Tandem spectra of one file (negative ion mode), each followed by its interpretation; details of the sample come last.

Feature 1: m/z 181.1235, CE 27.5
strong (>30%): 181.124 [C11H17O2- precursor] 124.053 [C7H8O2-•] 95.050 [C6H7O- loss of C5H10O]
medium (5-30%): 163.113 [C11H15O- loss of H2O] 123.046 [C7H7O2- loss of C4H10] 101.025 97.066 [C6H9O- loss of C5H8O] 71.014 [C3H3O2- loss of C8H14] 59.014 [C2H3O2- loss of C9H14] 55.019 [C3H3O- loss of C8H14O]
weak (<5%): 89.025 85.066 [C5H9O- loss of C6H8O] 73.030 [C3H5O2- loss of C8H12]
Result: The ion is C11H17O2-. Likely class: Organooxygen compounds. Estimated probability 1.00.

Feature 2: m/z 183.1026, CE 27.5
strong (>30%): 183.103 [C10H15O3- precursor] 139.113 [C9H15O- loss of CO2] 121.102 [C9H13- loss of CH2O3]
medium (5-30%): 165.092 [C10H13O2- loss of H2O] 137.097 [C9H13O- loss of CH2O2] 123.082 [C8H11O- loss of C2H4O2] 83.050 [C5H7O- loss of C5H8O2]
weak (<5%): 123.009 121.066 [C8H9O- loss of C2H6O2] 105.071 [C8H9- loss of C2H6O3] 71.050 [C4H7O- loss of C6H8O2] 59.014 [C2H3O2- loss of C8H12O] 57.035 [C3H5O- loss of C7H10O2]
Result: The ion is C10H15O3-. Estimated probability 1.00.

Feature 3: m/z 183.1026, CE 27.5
strong (>30%): 183.103 [C10H15O3- precursor]
medium (5-30%): 97.066 [C6H9O- loss of C4H6O2]
weak (<5%): 153.092 [C9H13O2- loss of CH2O] 139.112 113.061 [C6H9O2- loss of C4H6O] 111.082 [C7H11O- loss of C3H4O2] 71.050 [C4H7O- loss of C6H8O2] 69.035 [C4H5O- loss of C6H10O2] 60.993 [CHO3- loss of C9H14] 59.014 [C2H3O2- loss of C8H12O]
Result: The ion is C10H15O3-. Estimated probability 0.99.

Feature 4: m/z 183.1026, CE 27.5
strong (>30%): 183.103 [C10H15O3- precursor]
medium (5-30%): 165.092 [C10H13O2- loss of H2O] 137.097 [C9H13O- loss of CH2O2]
weak (<5%): 153.092 [C9H13O2- loss of CH2O] 123.082 [C8H11O- loss of C2H4O2]
Result: The ion is C10H15O3-. Estimated probability 1.00.

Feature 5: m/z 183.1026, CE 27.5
strong (>30%): 183.103 [C10H15O3- precursor]
medium (5-30%): 139.113 [C9H15O- loss of CO2] 137.097 [C9H13O- loss of CH2O2] 111.082 [C7H11O- loss of C3H4O2] 69.035 [C4H5O- loss of C6H10O2] 59.014 [C2H3O2- loss of C8H12O]
weak (<5%): 165.092 [C10H13O2- loss of H2O] 155.108 [C9H15O2- loss of CO] 121.102 [C9H13- loss of CH2O3] 113.025 [C5H5O3- loss of C5H10] 111.009 [C5H3O3- loss of C5H12] 85.066 [C5H9O- loss of C5H6O2] 85.030 [C4H5O2- loss of C6H10O] 71.014 [C3H3O2- loss of C7H12O] 57.035 [C3H5O- loss of C7H10O2]
Result: The ion is C10H15O3-. Estimated probability 0.99.

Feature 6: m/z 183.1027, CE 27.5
strong (>30%): 183.103 [C10H15O3- precursor] 139.113 [C9H15O- loss of CO2] 57.035 [C3H5O- loss of C7H10O2]
medium (5-30%): 165.092 [C10H13O2- loss of H2O] 141.092 [C8H13O2- loss of C2H2O] 123.082 [C8H11O- loss of C2H4O2] 97.066 [C6H9O- loss of C4H6O2] 69.035 [C4H5O- loss of C6H10O2] 59.014 [C2H3O2- loss of C8H12O]
weak (<5%): 121.103 [C9H13- loss of CH2O3]
Result: The ion is C10H15O3-. Estimated probability 1.00.

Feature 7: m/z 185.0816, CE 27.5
strong (>30%): 141.092 [C8H13O2- loss of CO2]
Result: The ion is C9H13O4-. Estimated probability 1.00.

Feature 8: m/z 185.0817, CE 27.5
strong (>30%): 185.082 [C9H13O4- precursor] 141.092 [C8H13O2- loss of CO2]
medium (5-30%): 123.081 [C8H11O- loss of CH2O3]
Result: The ion is C9H13O4-. Estimated probability 0.98.

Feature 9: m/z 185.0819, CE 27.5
strong (>30%): 185.082 [C9H13O4- precursor] 141.092 [C8H13O2- loss of CO2] 123.082 [C8H11O- loss of CH2O3]
medium (5-30%): 121.066 [C8H9O- loss of CH2O2 + H2O] 81.035 [C5H5O- loss of C4H8O3]
Result: The ion is C9H13O4-. Estimated probability 1.00.

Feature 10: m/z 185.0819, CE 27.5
strong (>30%): 153.056 [C8H9O3- loss of CH4O] 109.066 [C7H9O- loss of C2H4O3] 107.050 [C7H7O- loss of C2H6O3] 81.035 [C5H5O- loss of C4H8O3] 65.040 [C5H5- loss of C4H8O4] 57.035 [C3H5O- loss of C6H8O3]
medium (5-30%): 141.092 [C8H13O2- loss of CO2] 121.066 [C8H9O- loss of CH2O2 + H2O] 109.030 [C6H5O2- loss of C3H8O2] 105.071 [C8H9- loss of CH4O4] 94.042 83.050 [C5H7O- loss of C4H6O3] 69.035 [C4H5O- loss of C5H8O3] 55.019 [C3H3O- loss of C6H10O3]
Result: The ion is C9H13O4-. Estimated probability 1.00.

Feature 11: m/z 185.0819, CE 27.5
strong (>30%): 185.082 [C9H13O4- precursor] 141.092 [C8H13O2- loss of CO2] 123.082 [C8H11O- loss of CH2O3]
medium (5-30%): 155.071 [C8H11O3- loss of CH2O] 139.076 [C8H11O2- loss of CH2O2] 97.012 95.050 [C6H7O- loss of C3H6O3] 83.051 [C5H7O- loss of C4H6O3] 81.035 [C5H5O- loss of C4H8O3] 71.014 [C3H3O2- loss of C6H10O2]
weak (<5%): 121.066 [C8H9O- loss of CH2O2 + H2O] 111.082 [C7H11O- loss of C2H2O3]
Result: The ion is C9H13O4-. Estimated probability 1.00.

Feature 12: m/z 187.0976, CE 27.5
strong (>30%): 187.098 [C9H15O4- precursor] 59.014 [C2H3O2- loss of C7H12O2]
medium (5-30%): 127.077 [C7H11O2- loss of C2H4O2] 125.097 [C8H13O- loss of CH2O3] 71.050 [C4H7O- loss of C5H8O3] 69.035 [C4H5O- loss of C5H10O3] 57.035 [C3H5O- loss of C6H10O3]
weak (<5%): 109.066 [C7H9O- loss of C2H6O3]
Result: The ion is C9H15O4-. Estimated probability 1.00.

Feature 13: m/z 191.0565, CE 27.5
strong (>30%): 191.056 [C7H11O6- precursor]
medium (5-30%): 127.040 [C6H7O3- loss of CH2O2 + H2O] 93.035 [C6H5O- loss of CH6O5] 87.009 [C3H3O3- loss of C4H8O3] 85.030 [C4H5O2- loss of C3H6O4]
weak (<5%): 173.045 [C7H9O5- loss of H2O] 171.030 111.045 [C6H7O2- loss of CH4O4] 109.030 [C6H5O2- loss of CH6O4] 99.045 [C5H7O2- loss of C2H4O4] 83.050 [C5H7O- loss of C2H4O5] 81.034 [C5H5O- loss of C2H6O5] 73.030 [C3H5O2- loss of C4H6O4] 71.014 [C3H3O2- loss of C4H8O4] 67.019 [C4H3O- loss of C3H8O5] 59.014 [C2H3O2- acetate or sugar cross-ring ion]
Result: Level 2: Quinic acid | C7H12O6 | [M-H]- | O=C(O)C1(O)CC(O)C(O)C(O)C1. Class: Organic oxygen compounds > Organooxygen compounds. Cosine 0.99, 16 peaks.

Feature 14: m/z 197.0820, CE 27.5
strong (>30%): 197.082 [C10H13O4- precursor] 153.092 [C9H13O2- loss of CO2] 135.082 [C9H11O- loss of CH2O3]
medium (5-30%): 179.072 [C10H11O3- loss of H2O] 83.051 [C5H7O- loss of C5H6O3]
weak (<5%): 110.037
Result: Ion C10H13O4-, likely [M-H]- of C10H14O4; structure open. Estimated probability 0.96.

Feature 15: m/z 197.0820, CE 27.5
strong (>30%): 153.092 [C9H13O2- loss of CO2]
Result: Ion C10H13O4-, likely [M-H]- of C10H14O4; structure open. Estimated probability 0.95.
Candidates for C10H14O4 [M-H]-, with the chance of each: Camphanic acid, CC12CCC(C(=O)O)(OC1=O)C2(C)C (20%); something else (80%)

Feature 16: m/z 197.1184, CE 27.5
strong (>30%): 197.119 [C11H17O3- precursor]
medium (5-30%): 179.108 [C11H15O2- loss of H2O] 153.129 [C10H17O- loss of CO2] 137.097 [C9H13O- loss of C2H4O2] 57.035 [C3H5O- loss of C8H12O2]
weak (<5%): 135.082 [C9H11O- loss of C2H6O2] 109.066 [C7H9O- loss of C4H8O2] 92.102 69.035 [C4H5O- loss of C7H12O2] 59.014 [C2H3O2- loss of C9H14O]
Result: The ion is C11H17O3-. Estimated probability 1.00.

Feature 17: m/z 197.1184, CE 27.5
strong (>30%): 153.129 [C10H17O- loss of CO2]
medium (5-30%): 197.119 [C11H17O3- precursor] 179.108 [C11H15O2- loss of H2O] 97.066 [C6H9O- loss of C5H8O2]
weak (<5%): 99.082 [C6H11O- loss of C5H6O2]
Result: The ion is C11H17O3-. Estimated probability 1.00.

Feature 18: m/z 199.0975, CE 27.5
strong (>30%): 199.098 [C10H15O4- precursor] 85.066 [C5H9O- loss of C5H6O3] 69.035 [C4H5O- loss of C6H10O3]
medium (5-30%): 155.108 [C9H15O2- loss of CO2] 87.045 [C4H7O2- loss of C6H8O2] 83.050 [C5H7O- loss of C5H8O3] 57.035 [C3H5O- loss of C7H10O3]
weak (<5%): 137.097 [C9H13O- loss of CH2O3] 67.055 [C5H7- loss of C5H8O4]
Result: The ion is C10H15O4-. Estimated probability 1.00.

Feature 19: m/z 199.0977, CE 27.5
strong (>30%): 199.098 [C10H15O4- precursor] 69.035 [C4H5O- loss of C6H10O3]
medium (5-30%): 169.123 111.082 [C7H11O- loss of C3H4O3] 99.082 [C6H11O- loss of C4H4O3] 95.050 [C6H7O- loss of C4H8O3] 87.045 [C4H7O2- loss of C6H8O2] 85.066 [C5H9O- loss of C5H6O3] 83.051 [C5H7O- loss of C5H8O3] 71.050 [C4H7O- loss of C6H8O3] 67.055 [C5H7- loss of C5H8O4] 57.035 [C3H5O- loss of C7H10O3]
weak (<5%): 181.123 155.108 [C9H15O2- loss of CO2] 137.097 [C9H13O- loss of CH2O3] 129.092 [C7H13O2- loss of C3H2O2] 127.076 [C7H11O2- loss of C3H4O2] 125.061 [C7H9O2- loss of C3H6O2] 119.086 [C9H11- loss of CH4O4] 97.066 [C6H9O- loss of C4H6O3] 81.071 [C6H9- loss of C4H6O4] 58.006
Result: The ion is C10H15O4-. Estimated probability 0.99.

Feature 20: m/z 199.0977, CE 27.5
strong (>30%): 199.098 [C10H15O4- precursor] 85.066 [C5H9O- loss of C5H6O3] 69.035 [C4H5O- loss of C6H10O3] 57.035 [C3H5O- loss of C7H10O3]
medium (5-30%): 155.108 [C9H15O2- loss of CO2] 137.097 [C9H13O- loss of CH2O3] 87.045 [C4H7O2- loss of C6H8O2] 85.030 [C4H5O2- loss of C6H10O2]
weak (<5%): 153.093 [C9H13O2- loss of CH2O2] 135.082 [C9H11O- loss of CH2O2 + H2O] 83.050 [C5H7O- loss of C5H8O3] 67.055 [C5H7- loss of C5H8O4] 59.014 [C2H3O2- loss of C8H12O2]
Result: The ion is C10H15O4-. Estimated probability 1.00.

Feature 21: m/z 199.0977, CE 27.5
strong (>30%): 199.098 [C10H15O4- precursor] 155.108 [C9H15O2- loss of CO2] 58.006
medium (5-30%): 181.087 [C10H13O3- loss of H2O] 137.097 [C9H13O- loss of CH2O3] 125.097 [C8H13O- loss of C2H2O3] 85.066 [C5H9O- loss of C5H6O3] 59.014 [C2H3O2- loss of C8H12O2] 57.035 [C3H5O- loss of C7H10O3]
weak (<5%): 83.051 [C5H7O- loss of C5H8O3] 75.009 [C2H3O3- loss of C8H12O]
Result: The ion is C10H15O4-. Estimated probability 1.00.

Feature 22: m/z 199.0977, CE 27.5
strong (>30%): 199.098 [C10H15O4- precursor] 123.045 [C7H7O2- loss of C3H8O2]
medium (5-30%): 181.087 [C10H13O3- loss of H2O] 97.066 [C6H9O- loss of C4H6O3] 95.050 [C6H7O- loss of C4H8O3] 69.035 [C4H5O- loss of C6H10O3]
weak (<5%): 113.025 [C5H5O3- loss of C5H10O] 111.082 [C7H11O- loss of C3H4O3] 57.035 [C3H5O- loss of C7H10O3]
Result: The ion is C10H15O4-. Estimated probability 0.99.

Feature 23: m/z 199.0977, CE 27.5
strong (>30%): 111.009 [C5H3O3- loss of C5H12O]
medium (5-30%): 199.098 [C10H15O4- precursor] 181.087 [C10H13O3- loss of H2O] 137.097 [C9H13O- loss of CH2O3] 99.082 [C6H11O- loss of C4H4O3] 85.066 [C5H9O- loss of C5H6O3] 83.050 [C5H7O- loss of C5H8O3] 69.035 [C4H5O- loss of C6H10O3] 67.019 [C4H3O- loss of C6H12O3]
weak (<5%): 119.086 [C9H11- loss of CH4O4]
Result: The ion is C10H15O4-. Estimated probability 1.00.

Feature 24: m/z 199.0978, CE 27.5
strong (>30%): 199.098 [C10H15O4- precursor] 155.108 [C9H15O2- loss of CO2] 137.097 [C9H13O- loss of CH2O3]
Result: The ion is C10H15O4-. Estimated probability 1.00.

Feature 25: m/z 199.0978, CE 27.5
strong (>30%): 199.098 [C10H15O4- precursor]
medium (5-30%): 137.097 [C9H13O- loss of CH2O3] 87.045 [C4H7O2- loss of C6H8O2] 85.066 [C5H9O- loss of C5H6O3] 69.035 [C4H5O- loss of C6H10O3] 67.055 [C5H7- loss of C5H8O4] 57.035 [C3H5O- loss of C7H10O3]
weak (<5%): 181.088 [C10H13O3- loss of H2O] 155.109 [C9H15O2- loss of CO2] 129.056 [C6H9O3- loss of C4H6O] 125.098 [C8H13O- loss of C2H2O3] 119.087 [C9H11- loss of CH4O4] 97.066 [C6H9O- loss of C4H6O3] 95.050 [C6H7O- loss of C4H8O3] 85.030 [C4H5O2- loss of C6H10O2] 83.050 [C5H7O- loss of C5H8O3] 73.030 [C3H5O2- loss of C7H10O2]
Result: The ion is C10H15O4-. Estimated probability 1.00.

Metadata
Study organism: Illicium henryi
Acquired on: Q Exactive
Project: Reference metabolome of Illicium henryi, several tissues, redundant spectra removed
